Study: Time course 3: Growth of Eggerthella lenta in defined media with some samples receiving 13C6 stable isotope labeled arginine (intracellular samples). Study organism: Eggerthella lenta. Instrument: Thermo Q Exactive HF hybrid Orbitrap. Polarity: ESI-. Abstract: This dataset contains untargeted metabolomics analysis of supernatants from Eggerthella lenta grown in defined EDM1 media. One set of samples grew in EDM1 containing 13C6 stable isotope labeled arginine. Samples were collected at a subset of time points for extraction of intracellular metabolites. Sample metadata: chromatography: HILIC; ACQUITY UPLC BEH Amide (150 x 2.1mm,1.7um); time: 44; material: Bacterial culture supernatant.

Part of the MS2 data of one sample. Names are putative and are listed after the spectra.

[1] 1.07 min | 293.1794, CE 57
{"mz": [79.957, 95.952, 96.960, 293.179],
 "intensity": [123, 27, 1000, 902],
 "label": ["", "", "HO4S- loss of C14H28", "C14H29O4S- (precursor)"]}
[2] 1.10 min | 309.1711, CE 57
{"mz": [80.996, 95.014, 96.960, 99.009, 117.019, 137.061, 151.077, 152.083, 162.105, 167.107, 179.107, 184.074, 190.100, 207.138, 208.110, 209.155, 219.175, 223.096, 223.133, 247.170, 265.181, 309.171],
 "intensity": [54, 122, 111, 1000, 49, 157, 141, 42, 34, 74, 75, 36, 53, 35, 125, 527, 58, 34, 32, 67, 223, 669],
 "label": ["", "C5H3O2-", "", "C4H3O3-", "C4H5O4- loss of C13H20O", "C8H9O2- loss of C9H16O3", "C9H11O2- loss of C8H14O3", "", "", "C10H15O2- loss of C7H10O3", "C11H15O2- loss of C6H10O3", "", "", "", "C12H16O3-•", "C13H21O2- loss of C4H4O3", "C15H23O- loss of C2H2O4", "", "", "C16H23O2- loss of CH2O3", "C16H25O3- loss of CO2", "C17H25O5- (precursor)"]}
[3] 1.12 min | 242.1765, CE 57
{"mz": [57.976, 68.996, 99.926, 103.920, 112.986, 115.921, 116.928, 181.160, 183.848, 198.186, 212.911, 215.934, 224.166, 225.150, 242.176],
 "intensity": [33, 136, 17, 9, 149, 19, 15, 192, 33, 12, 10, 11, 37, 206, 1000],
 "label": ["", "", "", "", "", "", "", "C12H21O- loss of CH3NO2", "", "C12H24NO- loss of CO2", "", "", "C13H22NO2- loss of H2O", "C13H21O3- loss of NH3", "C13H24NO3- (precursor)"]}
[4] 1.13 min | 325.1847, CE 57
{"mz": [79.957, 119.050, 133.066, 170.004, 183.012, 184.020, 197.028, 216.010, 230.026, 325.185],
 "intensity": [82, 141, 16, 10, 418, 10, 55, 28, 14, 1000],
 "label": ["", "C8H7O-", "C9H9O- loss of C9H20O2S", "", "C8H7O3S- loss of C10H22", "", "C9H9O3S- loss of C9H20", "", "", "C18H29O3S- (precursor)"]}
[5] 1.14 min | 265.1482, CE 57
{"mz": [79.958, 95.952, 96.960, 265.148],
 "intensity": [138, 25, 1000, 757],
 "label": ["", "", "HO4S- loss of C12H24", "C12H25O4S- (precursor)"]}
[6] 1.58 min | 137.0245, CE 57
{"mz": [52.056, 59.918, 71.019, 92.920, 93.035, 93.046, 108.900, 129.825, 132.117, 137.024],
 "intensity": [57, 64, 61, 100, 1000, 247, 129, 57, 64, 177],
 "label": ["", "", "", "", "C6H5O- loss of CO2", "", "", "", "", "C7H5O3- (precursor)"]}
[7] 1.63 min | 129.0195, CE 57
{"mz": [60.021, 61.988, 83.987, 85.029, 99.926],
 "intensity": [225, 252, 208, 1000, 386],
 "label": ["", "", "", "C4H5O2- loss of CO2", ""]}
[8] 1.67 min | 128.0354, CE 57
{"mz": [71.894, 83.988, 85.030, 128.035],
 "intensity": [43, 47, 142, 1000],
 "label": ["", "", "C4H5O2- loss of HNCO", "C5H6NO3- (precursor)"]}
[9] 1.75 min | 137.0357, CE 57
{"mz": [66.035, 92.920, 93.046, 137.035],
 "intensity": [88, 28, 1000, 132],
 "label": ["C4H4N- loss of C2HNO2", "", "C5H5N2- loss of CO2", "C6H5N2O2- (precursor)"]}
[10] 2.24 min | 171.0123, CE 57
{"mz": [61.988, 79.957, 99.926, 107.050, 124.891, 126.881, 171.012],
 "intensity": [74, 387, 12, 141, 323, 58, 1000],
 "label": ["", "", "", "C7H7O- loss of O2S", "", "", "C7H7O3S- (precursor)"]}
[11] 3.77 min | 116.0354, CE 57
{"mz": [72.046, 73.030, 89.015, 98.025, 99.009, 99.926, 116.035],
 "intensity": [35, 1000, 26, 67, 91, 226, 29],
 "label": ["", "C3H5O2- loss of HNCO", "", "C4H4NO2- loss of H2O", "C4H3O3- loss of NH3", "", "C4H6NO3- (precursor)"]}
[12] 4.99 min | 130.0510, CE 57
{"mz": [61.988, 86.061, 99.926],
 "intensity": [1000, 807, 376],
 "label": ["", "C4H8NO- loss of CO2", ""]}
[13] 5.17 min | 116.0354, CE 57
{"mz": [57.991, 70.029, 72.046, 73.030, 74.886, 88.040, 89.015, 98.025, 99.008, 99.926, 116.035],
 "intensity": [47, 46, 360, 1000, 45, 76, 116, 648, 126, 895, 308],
 "label": ["", "C3H4NO- loss of CH2O2", "C3H6NO- loss of CO2", "C3H5O2- loss of HNCO", "", "C3H6NO2- loss of CO", "", "C4H4NO2- loss of H2O", "C4H3O3- loss of NH3", "", "C4H6NO3- (precursor)"]}
[14] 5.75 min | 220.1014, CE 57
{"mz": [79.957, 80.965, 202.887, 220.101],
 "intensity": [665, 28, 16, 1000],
 "label": ["", "HO3S- loss of C9H17N", "", "C9H18NO3S- (precursor)"]}
[15] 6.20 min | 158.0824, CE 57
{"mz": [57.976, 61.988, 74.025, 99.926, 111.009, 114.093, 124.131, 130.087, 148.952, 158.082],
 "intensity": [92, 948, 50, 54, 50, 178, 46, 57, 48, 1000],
 "label": ["", "", "C2H4NO2- loss of C5H8O", "", "", "C6H12NO- loss of CO2", "", "C6H12NO2- loss of CO", "", "C7H12NO3- (precursor)"]}
[16] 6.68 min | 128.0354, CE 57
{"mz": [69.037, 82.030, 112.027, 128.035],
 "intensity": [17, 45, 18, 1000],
 "label": ["", "C4H4NO- loss of CH2O2", "", "C5H6NO3- (precursor)"]}
[17] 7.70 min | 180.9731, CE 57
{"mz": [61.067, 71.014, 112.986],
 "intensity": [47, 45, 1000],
 "label": ["", "", "C2F3O2- loss of CHNaO2"]}
[18] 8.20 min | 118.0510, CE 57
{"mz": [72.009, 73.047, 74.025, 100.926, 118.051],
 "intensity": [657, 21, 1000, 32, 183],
 "label": ["C2H2NO2- loss of C2H6O", "", "C2H4NO2- glycinate", "", "C4H8NO3- (precursor)"]}
[19] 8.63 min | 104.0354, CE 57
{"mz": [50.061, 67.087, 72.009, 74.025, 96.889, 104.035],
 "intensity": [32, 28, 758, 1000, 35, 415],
 "label": ["", "", "C2H2NO2- loss of CH4O", "C2H4NO2- loss of CH2O", "", "C3H6NO3- (precursor)"]}
[20] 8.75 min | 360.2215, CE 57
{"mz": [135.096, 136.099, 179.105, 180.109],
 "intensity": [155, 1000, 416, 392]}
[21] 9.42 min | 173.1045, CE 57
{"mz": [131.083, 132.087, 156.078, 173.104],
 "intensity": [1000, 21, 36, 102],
 "label": ["C5H11N2O2- loss of CH2N2", "", "", "C6H13N4O2- (precursor)"]}
[22] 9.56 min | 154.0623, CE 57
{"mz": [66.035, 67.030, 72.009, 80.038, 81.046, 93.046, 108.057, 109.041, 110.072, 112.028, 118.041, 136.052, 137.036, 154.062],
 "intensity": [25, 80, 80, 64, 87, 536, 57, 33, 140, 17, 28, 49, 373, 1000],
 "label": ["C4H4N- loss of C2H4N2O2", "C3H3N2- loss of C3H5NO2", "C2H2NO2- loss of C4H6N2", "C4H4N2-•", "C4H5N2- from *Cc1cnc[nH]1", "C5H5N2- loss of CH3NO2", "C5H6N3- loss of CH2O2", "C5H5N2O- loss of CH3NO", "C5H8N3- loss of CO2", "", "C6H4N3- loss of 2 H2O", "C6H6N3O- loss of H2O", "C6H5N2O2- loss of NH3", "C6H8N3O2- (precursor)"]}
[23] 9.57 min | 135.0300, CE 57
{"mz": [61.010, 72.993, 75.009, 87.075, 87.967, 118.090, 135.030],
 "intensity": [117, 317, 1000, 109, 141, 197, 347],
 "label": ["", "C2HO3- loss of C2H6O2", "C2H3O3- loss of C2H4O2", "", "", "", "C4H7O5- (precursor)"]}
[24] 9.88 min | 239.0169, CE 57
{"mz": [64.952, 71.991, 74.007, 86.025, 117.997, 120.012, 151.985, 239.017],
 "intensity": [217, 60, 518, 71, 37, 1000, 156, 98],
 "label": ["HS2- loss of C6H10N2O4", "C2H2NS- loss of C4H9NO4S", "C2H4NS- loss of C4H7NO4S", "C3H4NO2- loss of C3H7NO2S2", "C3H4NO2S- loss of C3H7NO2S", "C3H6NO2S- loss of C3H5NO2S", "C3H6NO2S2- loss of C3H5NO2", "C6H11N2O4S2- (precursor)"]}

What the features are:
1 (293.1794): Ion C14H29O4S-, likely [M-H]- of C14H30O4S; structure open. Class: Organic sulfuric acids and derivatives.
Ranked candidates for C14H30O4S [M-H]-: Myristyl sulfate, CCCCCCCCCCCCCCOS(=O)(=O)O (0.30) | sodium-tetradecyl-sulfate, CCCCC(CC)CCC(CC(C)C)OS(=O)(=O)O (0.14) | something else (0.56)
2 (309.1711): Ion formula C17H25O5-; adduct and structure open.
3 (242.1765): Ion C13H24NO3-, likely [M-H]- of C13H25NO3; structure open. Class: Fatty Acyls.
Ranked candidates for C13H25NO3 [M-H]-: 13-amino-13-oxotridecanoic acid, NC(=O)CCCCCCCCCCCC(=O)O (in silico) (0.19) | something else (0.81)
4 (325.1847): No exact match. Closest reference: C11-LAS, CCCCCCC(CCCC)c1ccc(S(=O)(=O)O)cc1 ([M-H]- 311.1686), shifted by +14.0157 (+CH2). Formula C18H30O3S, [M-H]-. Most simply one more CH2 (methylated form or homolog), position undetermined.
5 (265.1482): [M-H]- of C12H26O4S: Dodecyl sulfate, CCCCCCCCCCCCOS(=O)(=O)O, or an isomer much like it. Class: Organic sulfuric acids and derivatives.
Ranked candidates for C12H26O4S [M-H]-: Dodecyl sulfate, CCCCCCCCCCCCOS(=O)(=O)O (0.91) | something else (0.09)
6 (137.0245): Ion formula C7H5O3-; adduct and structure open.
7 (129.0195): Ion formula C5H5O4-; adduct and structure open.
8 (128.0354): Ion formula C5H6NO3-; adduct and structure open.
9 (137.0357): Ion C6H5N2O2-, likely [M-H]- of C6H6N2O2; structure open.
Ranked candidates for C6H6N2O2 [M-H]-: Urocanic acid, O=C(O)C=Cc1cnc[nH]1 (0.14) | 2-aminonicotinic acid, Nc1ncccc1C(=O)O (0.06) | 2-(2H-pyrimidin-5-ylidene)acetic acid, O=C(O)C=C1C=NCN=C1 (0.05) | 1H-1,4-diazepine-2-carboxylic acid, O=C(O)C1=CN=CC=CN1 (0.04) | something else (0.71)
10 (171.0123): Ion formula C7H7O3S-; adduct and structure open. Class: Benzene and substituted derivatives.
11 (116.0354): Ion formula C4H6NO3-; adduct and structure open.
12 (130.0510): Ion formula C5H8NO3-; adduct and structure open.
13 (116.0354): Ion formula C4H6NO3-; adduct and structure open.
14 (220.1014): Ion C9H18NO3S-, likely [M-H]- of C9H19NO3S; structure open.
Ranked candidates for C9H19NO3S [M-H]-: CAPS, O=S(=O)(O)CCCNC1CCCCC1 (0.46) | C[N+]1(CCCS(=O)(=O)[O-])CCCCC1 (0.07) | something else (0.47)
15 (158.0824): Ion formula C7H12NO3-; adduct and structure open.
16 (128.0354): Ion formula C5H6NO3-; adduct and structure open.
17 (180.9731): Ion C3HF3NaO4-, likely [M-H+HCOONa]- of C2HF3O2; structure open. Class: Carboxylic acids and derivatives. This ion alone may not settle the call.
18 (118.0510): Best structure, with high confidence: threonine, CC(O)C(N)C(=O)O (C4H9NO3, [M-H]-). Class: Carboxylic acids and derivatives.
Ranked candidates for C4H9NO3 [M-H]-: threonine, CC(O)C(N)C(=O)O (0.93) | something else (0.07)
19 (104.0354): Ion C3H6NO3-, likely [M-H]- of C3H7NO3; structure open.
Ranked candidates for C3H7NO3 [M-H]-: SERINE, NC(CO)C(=O)O (0.49) | 2,3-dihydroxypropanamide, NC(=O)C(O)CO (0.12) | N,2-dihydroxy-N-methylacetamide, CN(O)C(=O)CO (in silico) (0.03) | something else (0.36)
20 (360.2215): Unassigned.
21 (173.1045): Best structure, with high confidence: Arginine, NC(N)=NCCCC(N)C(=O)O (C6H14N4O2, [M-H]-). Class: Carboxylic acids and derivatives.
Ranked candidates for C6H14N4O2 [M-H]-: Arginine, NC(N)=NCCCC(N)C(=O)O (0.92) | something else (0.08)
22 (154.0623): Level 2: histidine | C6H9N3O2 | [M-H]- | NC(Cc1cnc[nH]1)C(=O)O. Belongs to Organic acids and derivatives / Carboxylic acids and derivatives.
23 (135.0300): Ion formula C4H7O5-; adduct and structure open.
24 (239.0169): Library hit: Cystine; C6H12N2O4S2; [M-H]-; NC(CSSCC(N)C(=O)O)C(=O)O. Class: Organic acids and derivatives > Carboxylic acids and derivatives.
